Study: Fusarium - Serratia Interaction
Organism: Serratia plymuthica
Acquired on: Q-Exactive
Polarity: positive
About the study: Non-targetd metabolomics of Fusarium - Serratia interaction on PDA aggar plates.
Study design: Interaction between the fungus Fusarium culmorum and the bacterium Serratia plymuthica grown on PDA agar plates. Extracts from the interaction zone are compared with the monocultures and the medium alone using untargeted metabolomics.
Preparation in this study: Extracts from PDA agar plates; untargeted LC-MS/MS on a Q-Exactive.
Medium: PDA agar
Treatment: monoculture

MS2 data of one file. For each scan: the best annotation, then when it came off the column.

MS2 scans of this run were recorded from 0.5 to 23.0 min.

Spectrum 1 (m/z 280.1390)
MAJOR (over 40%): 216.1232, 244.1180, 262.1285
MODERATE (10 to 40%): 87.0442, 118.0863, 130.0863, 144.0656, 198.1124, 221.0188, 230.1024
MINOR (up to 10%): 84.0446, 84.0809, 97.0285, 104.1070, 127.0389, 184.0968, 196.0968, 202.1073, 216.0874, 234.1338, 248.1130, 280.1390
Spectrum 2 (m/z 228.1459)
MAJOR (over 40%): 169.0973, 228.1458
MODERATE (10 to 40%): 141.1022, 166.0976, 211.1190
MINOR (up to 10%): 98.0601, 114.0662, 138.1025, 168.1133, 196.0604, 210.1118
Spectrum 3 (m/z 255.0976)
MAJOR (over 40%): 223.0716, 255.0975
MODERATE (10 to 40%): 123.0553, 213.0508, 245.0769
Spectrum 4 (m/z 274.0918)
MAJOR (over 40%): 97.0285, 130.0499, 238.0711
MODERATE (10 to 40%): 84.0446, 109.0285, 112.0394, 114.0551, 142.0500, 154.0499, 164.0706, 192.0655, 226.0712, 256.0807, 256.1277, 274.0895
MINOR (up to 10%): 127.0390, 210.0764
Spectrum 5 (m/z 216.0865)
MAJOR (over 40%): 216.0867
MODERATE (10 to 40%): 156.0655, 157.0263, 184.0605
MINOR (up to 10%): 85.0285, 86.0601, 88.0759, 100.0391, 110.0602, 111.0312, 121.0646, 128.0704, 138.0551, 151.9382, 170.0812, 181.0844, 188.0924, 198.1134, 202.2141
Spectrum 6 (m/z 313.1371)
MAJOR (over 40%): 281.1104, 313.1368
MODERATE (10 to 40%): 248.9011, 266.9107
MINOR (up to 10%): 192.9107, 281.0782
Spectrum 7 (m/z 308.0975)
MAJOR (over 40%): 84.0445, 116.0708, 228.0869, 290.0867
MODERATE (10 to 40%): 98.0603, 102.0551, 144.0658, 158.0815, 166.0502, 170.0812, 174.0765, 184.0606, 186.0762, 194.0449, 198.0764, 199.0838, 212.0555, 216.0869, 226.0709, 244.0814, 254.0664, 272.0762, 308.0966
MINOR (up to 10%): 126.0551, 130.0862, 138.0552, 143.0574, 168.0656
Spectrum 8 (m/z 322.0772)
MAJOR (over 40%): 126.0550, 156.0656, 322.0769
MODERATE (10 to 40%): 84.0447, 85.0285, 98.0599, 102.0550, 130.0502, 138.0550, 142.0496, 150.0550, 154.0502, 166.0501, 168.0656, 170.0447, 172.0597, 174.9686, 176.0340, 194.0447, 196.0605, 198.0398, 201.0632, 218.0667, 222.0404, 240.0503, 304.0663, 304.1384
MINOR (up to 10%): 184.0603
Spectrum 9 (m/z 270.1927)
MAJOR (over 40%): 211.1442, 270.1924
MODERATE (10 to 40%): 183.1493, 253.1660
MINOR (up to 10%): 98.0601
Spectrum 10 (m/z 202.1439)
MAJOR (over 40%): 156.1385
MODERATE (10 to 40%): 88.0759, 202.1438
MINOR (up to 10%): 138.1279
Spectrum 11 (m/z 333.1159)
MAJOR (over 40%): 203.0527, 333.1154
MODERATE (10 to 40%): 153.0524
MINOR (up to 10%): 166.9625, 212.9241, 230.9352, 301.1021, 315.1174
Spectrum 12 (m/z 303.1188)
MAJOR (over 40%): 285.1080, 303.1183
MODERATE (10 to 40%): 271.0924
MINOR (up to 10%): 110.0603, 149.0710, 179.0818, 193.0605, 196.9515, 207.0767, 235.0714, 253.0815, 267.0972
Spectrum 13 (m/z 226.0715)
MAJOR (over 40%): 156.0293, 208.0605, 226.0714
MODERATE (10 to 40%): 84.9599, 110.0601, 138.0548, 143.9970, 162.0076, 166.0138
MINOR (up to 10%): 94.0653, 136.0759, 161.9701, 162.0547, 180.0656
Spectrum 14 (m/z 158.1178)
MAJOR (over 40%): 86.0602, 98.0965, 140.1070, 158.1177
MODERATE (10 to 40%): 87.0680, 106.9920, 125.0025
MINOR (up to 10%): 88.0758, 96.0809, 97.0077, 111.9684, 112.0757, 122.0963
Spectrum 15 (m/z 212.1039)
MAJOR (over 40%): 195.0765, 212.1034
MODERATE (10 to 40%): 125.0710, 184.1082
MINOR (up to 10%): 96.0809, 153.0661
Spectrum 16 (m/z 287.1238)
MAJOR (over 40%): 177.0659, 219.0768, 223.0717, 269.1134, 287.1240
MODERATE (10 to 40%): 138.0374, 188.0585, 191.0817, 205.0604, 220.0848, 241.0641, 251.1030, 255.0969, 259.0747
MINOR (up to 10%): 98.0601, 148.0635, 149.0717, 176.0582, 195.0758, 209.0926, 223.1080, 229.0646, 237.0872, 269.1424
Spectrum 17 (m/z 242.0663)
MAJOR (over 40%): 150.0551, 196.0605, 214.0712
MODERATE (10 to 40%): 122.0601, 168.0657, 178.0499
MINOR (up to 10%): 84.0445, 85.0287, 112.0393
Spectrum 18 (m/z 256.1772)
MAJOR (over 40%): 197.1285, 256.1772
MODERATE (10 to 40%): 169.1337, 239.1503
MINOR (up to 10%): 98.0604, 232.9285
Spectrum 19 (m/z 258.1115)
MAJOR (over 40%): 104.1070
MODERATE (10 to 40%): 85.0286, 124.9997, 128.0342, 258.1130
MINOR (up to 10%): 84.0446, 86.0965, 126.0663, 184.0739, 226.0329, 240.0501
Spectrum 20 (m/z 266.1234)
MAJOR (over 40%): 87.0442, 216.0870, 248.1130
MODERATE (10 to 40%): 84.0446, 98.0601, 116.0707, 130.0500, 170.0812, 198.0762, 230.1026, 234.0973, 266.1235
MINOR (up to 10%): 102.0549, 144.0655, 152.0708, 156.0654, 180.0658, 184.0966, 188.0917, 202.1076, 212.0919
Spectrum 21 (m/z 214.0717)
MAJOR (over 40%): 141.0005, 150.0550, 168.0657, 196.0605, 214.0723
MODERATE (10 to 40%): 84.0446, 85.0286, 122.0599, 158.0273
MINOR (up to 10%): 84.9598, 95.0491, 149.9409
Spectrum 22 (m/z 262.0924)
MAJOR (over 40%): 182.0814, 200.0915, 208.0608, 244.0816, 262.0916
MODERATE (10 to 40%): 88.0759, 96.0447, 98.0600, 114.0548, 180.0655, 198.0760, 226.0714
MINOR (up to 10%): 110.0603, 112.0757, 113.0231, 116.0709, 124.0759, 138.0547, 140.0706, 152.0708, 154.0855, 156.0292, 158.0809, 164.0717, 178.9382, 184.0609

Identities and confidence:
1 (280.1390): C11H22NO7+; most likely C11H21NO7 as [M+H]+. No structure assigned. Likely class: Carboxylic acids and derivatives. Retention time: 0.5 min.
Chance of each structure for C11H21NO7 [M+H]+: N-(1-Deoxy-1-fructosyl)valine, CC(C)C(NCC1(O)OC(CO)C(O)C1O)C(=O)O: 0.10 | N-(1-deoxy-fructopyranos-1-yl)-valine betaine, CC(C)C(NCC1(O)OCC(O)C(O)C1O)C(=O)O: 0.07 | CC(C)C(NCC(=O)C(O)C(O)C(O)CO)C(=O)O: 0.05 | CC(C)C(NC(C=O)C(O)C(O)C(O)CO)C(=O)O: 0.04 | other: 0.74
Peaks: 84.0446 C4H6NO+ | 84.0809 C5H10N+ | 87.0442 C4H7O2+ | 97.0285 C5H5O2+ | 104.1070 C5H14NO+ | 118.0863 C5H12NO2+ | 127.0389 C6H7O3+ | 130.0863 C6H12NO2+ | 144.0656 C6H10NO3+ | 184.0968 C9H14NO3+ (C2H8O4 lost) | 196.0968 C10H14NO3+ (CH8O4 lost) | 198.1124 C10H16NO3+ (CH6O4 lost) | 202.1073 C9H16NO4+ (C2H6O3 lost) | 216.0874 C9H14NO5+ (C2H8O2 lost) | 216.1232 C10H18NO4+ (CH2O2 + H2O lost) | 230.1024 C10H16NO5+ (CH6O2 lost) | 234.1338 C10H20NO5+ (CH2O2 lost) | 244.1180 C11H18NO5+ (2 H2O lost) | 248.1130 C10H18NO6+ (CH4O lost) | 262.1285 C11H20NO6+ (H2O lost) | 280.1390 C11H22NO7+ precursor
2 (228.1459): C9H18N5O2+; most likely C9H17N5O2 as [M+H]+. No structure assigned. Retention time: 0.7 min.
Peaks: 98.0601 C5H8NO+ | 114.0662 C4H8N3O+ | 138.1025 C7H12N3+ (C2H6N2O2 lost) | 141.1022 C7H13N2O+ (C2H5N3O lost) | 166.0976 C8H12N3O+ (CH6N2O lost) | 168.1133 C8H14N3O+ (CH4N2O lost) | 169.0973 C8H13N2O2+ (CH5N3 lost) | 211.1190 C9H15N4O2+ (NH3 lost) | 228.1458 C9H18N5O2+ precursor
3 (255.0976): Composition C11H15N2O5+; not identified further. Retention time: 0.6 min.
Peaks: 123.0553 C6H7N2O+ | 213.0508 C8H9N2O5+ (C3H6 lost) | 223.0716 C10H11N2O4+ (CH4O lost) | 255.0975 C11H15N2O5+ precursor
4 (274.0918): Composition C11H16NO7+; not identified further. Likely class: Carboxylic acids and derivatives. Retention time: 0.6 min.
Chance of each structure for C11H17NO8 [M+H-H2O]+: N-Fructosyl pyroglutamate, O=C(O)C1CCC(=O)N1CC1(O)OC(CO)C(O)C1O: 0.12 | O=C(O)C1CCC(=O)N1CC1(O)OCC(O)C(O)C1O: 0.07 | O=C(CN1C(=O)CCC1C(=O)O)C(O)C(O)C(O)CO: 0.04 | other: 0.77
Peaks: 84.0446 C4H6NO+ | 97.0285 C5H5O2+ | 109.0285 C6H5O2+ | 112.0394 C5H6NO2+ | 114.0551 C5H8NO2+ | 127.0390 C6H7O3+ | 130.0499 C5H8NO3+ | 142.0500 C6H8NO3+ | 154.0499 C7H8NO3+ | 164.0706 C9H10NO2+ | 192.0655 C10H10NO3+ (CH6O4 lost) | 210.0764 C10H12NO4+ (CH2O2 + H2O lost) | 226.0712 C10H12NO5+ (CH4O2 lost) | 238.0711 C11H12NO5+ (2 H2O lost) | 256.0807 C11H14NO6+ (H2O lost) | 274.0895 C11H16NO7+ precursor
5 (216.0865): Composition C9H14NO5+; not identified further. Retention time: 4.3 min.
Peaks: 85.0285 C4H5O2+ | 86.0601 C4H8NO+ | 88.0759 C4H10NO+ | 100.0391 C4H6NO2+ | 110.0602 C6H8NO+ | 121.0646 C8H9O+ (CH5NO4 lost) | 128.0704 C6H10NO2+ (C3H4O3 lost) | 138.0551 C7H8NO2+ (C2H6O3 lost) | 156.0655 C7H10NO3+ (C2H4O2 lost) | 170.0812 C8H12NO3+ (CH2O2 lost) | 184.0605 C8H10NO4+ (CH4O lost) | 188.0924 C8H14NO4+ (CO lost) | 216.0867 C9H14NO5+ precursor
6 (313.1371): C12H22N2NaO6+; most likely C12H22N2O6 as [M+Na]+. No structure assigned. This ion alone may not settle the call. Retention time: 3.2 min.
Peaks: 281.1104 C11H18N2NaO5+ (CH4O lost) | 313.1368 C12H22N2NaO6+ precursor
7 (308.0975): Composition C11H18NO9+; not identified further. Retention time: 1.5 min.
Peaks: 84.0445 C4H6NO+ | 98.0603 C5H8NO+ | 102.0551 C4H8NO2+ | 116.0708 C5H10NO2+ | 126.0551 C6H8NO2+ | 130.0862 C6H12NO2+ | 138.0552 C7H8NO2+ | 144.0658 C6H10NO3+ | 158.0815 C7H12NO3+ | 166.0502 C8H8NO3+ | 168.0656 C8H10NO3+ | 170.0812 C8H12NO3+ | 174.0765 C7H12NO4+ | 184.0606 C8H10NO4+ | 186.0762 C8H12NO4+ | 194.0449 C9H8NO4+ | 198.0764 C9H12NO4+ | 199.0838 C9H13NO4+• | 212.0555 C9H10NO5+ (C2H8O4 lost) | 216.0869 C9H14NO5+ (C2H4O4 lost) | 226.0709 C10H12NO5+ (CH6O4 lost) | 228.0869 C10H14NO5+ (CH4O4 lost) | 244.0814 C10H14NO6+ (CH2O2 + H2O lost) | 254.0664 C11H12NO6+ (3 H2O lost) | 272.0762 C11H14NO7+ (2 H2O lost) | 290.0867 C11H16NO8+ (H2O lost) | 308.0966 C11H18NO9+ precursor
8 (322.0772): C11H16NO10+; most likely C11H15NO10 as [M+H]+. No structure assigned. Likely class: Carboxylic acids and derivatives. Retention time: 0.6 min.
Chance of each structure for C11H15NO10 [M+H]+: O=C(O)CCC(NC(CC(C(=O)O)C(=O)O)C(=O)O)C(=O)O (in silico): 0.13 | O=C(O)CCC(NC(=O)CC(O)(CC(=O)O)C(=O)O)C(=O)O: 0.09 | other: 0.78
Peaks: 84.0447 C4H6NO+ | 85.0285 C4H5O2+ | 98.0599 C5H8NO+ | 102.0550 C4H8NO2+ | 126.0550 C6H8NO2+ | 130.0502 C5H8NO3+ | 138.0550 C7H8NO2+ | 142.0496 C6H8NO3+ | 150.0550 C8H8NO2+ | 154.0502 C7H8NO3+ | 156.0656 C7H10NO3+ | 166.0501 C8H8NO3+ | 168.0656 C8H10NO3+ | 170.0447 C7H8NO4+ | 172.0597 C7H10NO4+ | 176.0340 C9H6NO3+ | 184.0603 C8H10NO4+ | 194.0447 C9H8NO4+ | 196.0605 C9H10NO4+ | 198.0398 C8H8NO5+ | 201.0632 C8H11NO5+• | 218.0667 C8H12NO6+ | 222.0404 C10H8NO5+ | 240.0503 C10H10NO6+ (CH6O4 lost) | 304.0663 C11H14NO9+ (H2O lost) | 322.0769 C11H16NO10+ precursor
9 (270.1927): Composition C12H24N5O2+; not identified further. Likely class: Carboxylic acids and derivatives. Retention time: 4.2 min.
Peaks: 98.0601 C5H8NO+ | 183.1493 C10H19N2O+ (C2H5N3O lost) | 211.1442 C11H19N2O2+ (CH5N3 lost) | 253.1660 C12H21N4O2+ (NH3 lost) | 270.1924 C12H24N5O2+ precursor
10 (202.1439): C10H20NO3+; most likely C10H19NO3 as [M+H]+. No structure assigned. Likely class: Carboxylic acids and derivatives. Retention time: 1.1 min.
Chance of each structure for C10H19NO3 [M+H]+: CC(=O)C(C)NC(CC(C)C)C(=O)O (in silico): 0.08 | CCC(C)C(NC(C)C(C)=O)C(=O)O (in silico): 0.07 | other: 0.85
Peaks: 88.0759 C4H10NO+ | 138.1279 C9H16N+ (CH2O2 + H2O lost) | 156.1385 C9H18NO+ (CH2O2 lost) | 202.1438 C10H20NO3+ precursor
11 (333.1159): C12H22NaO9+; most likely C12H22O9 as [M+Na]+. No structure assigned. Retention time: 0.7 min.
Peaks: 153.0524 C6H10NaO3+ | 203.0527 C6H12NaO6+ | 333.1154 C12H22NaO9+ precursor
12 (303.1188): C12H19N2O7+; most likely C12H18N2O7 as [M+H]+. No structure assigned. Retention time: 0.6 min.
Peaks: 110.0603 C6H8NO+ | 149.0710 C8H9N2O+ | 179.0818 C9H11N2O2+ | 193.0605 C9H9N2O3+ | 207.0767 C10H11N2O3+ (C2H8O4 lost) | 235.0714 C11H11N2O4+ (CH8O3 lost) | 253.0815 C11H13N2O5+ (CH6O2 lost) | 267.0972 C12H15N2O5+ (2 H2O lost) | 271.0924 C11H15N2O6+ (CH4O lost) | 285.1080 C12H17N2O6+ (H2O lost) | 303.1183 C12H19N2O7+ precursor
13 (226.0715): C10H12NO5+; most likely C10H11NO5 as [M+H]+. No structure assigned. Retention time: 4.1 min.
Peaks: 94.0653 C6H8N+ | 110.0601 C6H8NO+ | 136.0759 C8H10NO+ (C2H2O4 lost) | 138.0548 C7H8NO2+ (C3H4O3 lost) | 156.0293 C6H6NO4+ (C4H6O lost) | 162.0547 C9H8NO2+ (CH2O2 + H2O lost) | 166.0138 C7H4NO4+ (C3H8O lost) | 180.0656 C9H10NO3+ (CH2O2 lost) | 208.0605 C10H10NO4+ (H2O lost) | 226.0714 C10H12NO5+ precursor
14 (158.1178): C8H16NO2+; most likely C8H15NO2 as [M+H]+. No structure assigned. Retention time: 3.6 min.
Peaks: 86.0602 C4H8NO+ (C4H8O lost) | 88.0758 C4H10NO+ (C4H6O lost) | 96.0809 C6H10N+ (C2H6O2 lost) | 98.0965 C6H12N+ (C2H4O2 lost) | 112.0757 C6H10NO+ (C2H6O lost) | 122.0963 C8H12N+ (2 H2O lost) | 140.1070 C8H14NO+ (H2O lost) | 158.1177 C8H16NO2+ precursor
15 (212.1039): Composition C9H14N3O3+; not identified further. Likely class: Carboxylic acids and derivatives. Retention time: 0.8 min.
Peaks: 96.0809 C6H10N+ | 125.0710 C6H9N2O+ (C3H5NO2 lost) | 153.0661 C7H9N2O2+ (C2H5NO lost) | 184.1082 C8H14N3O2+ (CO lost) | 195.0765 C9H11N2O3+ (NH3 lost) | 212.1034 C9H14N3O3+ precursor
16 (287.1238): C12H19N2O6+; most likely C12H18N2O6 as [M+H]+. No structure assigned. Retention time: 3.2 min.
Peaks: 98.0601 C5H8NO+ | 148.0635 C8H8N2O+• | 149.0717 C8H9N2O+ | 177.0659 C9H9N2O2+ | 188.0585 C10H8N2O2+• | 191.0817 C10H11N2O2+ (C2H8O4 lost) | 195.0758 C9H11N2O3+ (C3H8O3 lost) | 205.0604 C10H9N2O3+ (C2H10O3 lost) | 209.0926 C10H13N2O3+ (C2H6O3 lost) | 219.0768 C11H11N2O3+ (CH8O3 lost) | 220.0848 C11H12N2O3+• | 223.0717 C10H11N2O4+ (C2H8O2 lost) | 223.1080 C11H15N2O3+ (CH2O2 + H2O lost) | 237.0872 C11H13N2O4+ (CH6O2 lost) | 251.1030 C12H15N2O4+ (2 H2O lost) | 255.0969 C11H15N2O5+ (CH4O lost) | 269.1134 C12H17N2O5+ (H2O lost) | 287.1240 C12H19N2O6+ precursor
17 (242.0663): Composition C10H12NO6+; not identified further. Likely class: Carboxylic acids and derivatives. Retention time: 3.2 min.
Chance of each structure: O=C(O)CCC(C(=O)O)N1C(=O)CCC1C(=O)O as [M+H-H2O]+ (in silico): 0.16 | 2-(4-carboxy-2-oxopyrrolidin-1-yl)pentanedioic acid, O=C(O)CCC(C(=O)O)N1CC(C(=O)O)CC1=O as [M+H-H2O]+: 0.05 | 2-(3-methyl-2,5-dioxopyrrol-1-yl)pentanedioic acid, CC1=CC(=O)N(C(CCC(=O)O)C(=O)O)C1=O as [M+H]+: 0.04 | other: 0.75
Peaks: 84.0445 C4H6NO+ | 85.0287 C4H5O2+ | 112.0393 C5H6NO2+ | 122.0601 C7H8NO+ | 150.0551 C8H8NO2+ (C2H4O4 lost) | 168.0657 C8H10NO3+ (C2H2O3 lost) | 178.0499 C9H8NO3+ (CH2O2 + H2O lost) | 196.0605 C9H10NO4+ (CH2O2 lost) | 214.0712 C9H12NO5+ (CO lost)
18 (256.1772): C11H22N5O2+; most likely C11H21N5O2 as [M+H]+. No structure assigned. Likely class: Carboxylic acids and derivatives. Retention time: 2.7 min.
Chance of each structure for C11H21N5O2 [M+H]+: CC(C)C1NC(=O)C(CCCNC(=N)N)NC1=O (in silico): 0.15 | CC1CC(C(N)=O)NC(=O)C1CCCN=C(N)N: 0.03 | CC1CC(NC(=O)CCCCN=C(N)N)C(=O)N1: 0.03 | other: 0.79
Peaks: 98.0604 C5H8NO+ | 169.1337 C9H17N2O+ (C2H5N3O lost) | 197.1285 C10H17N2O2+ (CH5N3 lost) | 239.1503 C11H19N4O2+ (NH3 lost) | 256.1772 C11H22N5O2+ precursor
19 (258.1115): Composition C8H21NO6P+; not identified further. Retention time: 0.6 min.
Peaks: 84.0446 C4H6NO+ | 85.0286 C4H5O2+ | 86.0965 C5H12N+ | 104.1070 C5H14NO+ | 124.9997 C2H6O4P+ | 128.0342 C5H6NO3+ | 184.0739 C5H15NO4P+ (C3H6O2 lost) | 258.1130 C8H21NO6P+ precursor
20 (266.1234): C10H20NO7+; most likely C10H19NO7 as [M+H]+. No structure assigned. Retention time: 0.6 min.
Chance of each structure for C10H19NO7 [M+H]+: O=C(O)CCCC(NCC(O)C(O)CO)C(=O)O: 0.09 | 1-[(3-carboxypropyl)amino]-1-deoxy-fructofuranose, O=C(O)CCCNCC1(O)OC(CO)C(O)C1O: 0.03 | other: 0.88
Peaks: 84.0446 C4H6NO+ | 87.0442 C4H7O2+ | 98.0601 C5H8NO+ | 102.0549 C4H8NO2+ | 116.0707 C5H10NO2+ | 130.0500 C5H8NO3+ | 144.0655 C6H10NO3+ | 152.0708 C8H10NO2+ | 156.0654 C7H10NO3+ | 170.0812 C8H12NO3+ (C2H8O4 lost) | 180.0658 C9H10NO3+ (CH10O4 lost) | 184.0966 C9H14NO3+ (CH6O4 lost) | 188.0917 C8H14NO4+ (C2H6O3 lost) | 198.0762 C9H12NO4+ (CH8O3 lost) | 202.1076 C9H16NO4+ (CH2O2 + H2O lost) | 212.0919 C10H14NO4+ (3 H2O lost) | 216.0870 C9H14NO5+ (CH6O2 lost) | 230.1026 C10H16NO5+ (2 H2O lost) | 234.0973 C9H16NO6+ (CH4O lost) | 248.1130 C10H18NO6+ (H2O lost) | 266.1235 C10H20NO7+ precursor
21 (214.0717): Composition C9H12NO5+; not identified further. Retention time: 3.1 min.
Chance of each structure for C9H11NO5 [M+H]+: 2-(furan-2-ylamino)pentanedioic acid, O=C(O)CCC(Nc1ccco1)C(=O)O: 0.23 | 2-(but-2-ynoylamino)pentanedioic acid, CC#CC(=O)NC(CCC(=O)O)C(=O)O: 0.04 | other: 0.73
Peaks: 84.0446 C4H6NO+ | 85.0286 C4H5O2+ | 95.0491 C6H7O+ | 122.0599 C7H8NO+ (C2H4O4 lost) | 150.0550 C8H8NO2+ (CH2O2 + H2O lost) | 168.0657 C8H10NO3+ (CH2O2 lost) | 196.0605 C9H10NO4+ (H2O lost) | 214.0723 C9H12NO5+ precursor
22 (262.0924): Composition C10H16NO7+; not identified further. Retention time: 1.0 min.
Peaks: 88.0759 C4H10NO+ | 96.0447 C5H6NO+ | 98.0600 C5H8NO+ | 110.0603 C6H8NO+ | 112.0757 C6H10NO+ | 113.0231 C5H5O3+ | 114.0548 C5H8NO2+ | 116.0709 C5H10NO2+ | 124.0759 C7H10NO+ | 138.0547 C7H8NO2+ | 140.0706 C7H10NO2+ | 152.0708 C8H10NO2+ | 154.0855 C8H12NO2+ | 156.0292 C6H6NO4+ | 158.0809 C7H12NO3+ | 164.0717 C9H10NO2+ (CH6O5 lost) | 180.0655 C9H10NO3+ (CH6O4 lost) | 182.0814 C9H12NO3+ (CH4O4 lost) | 184.0609 C8H10NO4+ (C2H6O3 lost) | 198.0760 C9H12NO4+ (CH2O2 + H2O lost) | 200.0915 C9H14NO4+ (CH2O3 lost) | 208.0608 C10H10NO4+ (3 H2O lost) | 226.0714 C10H12NO5+ (2 H2O lost) | 244.0816 C10H14NO6+ (H2O lost) | 262.0916 C10H16NO7+ precursor
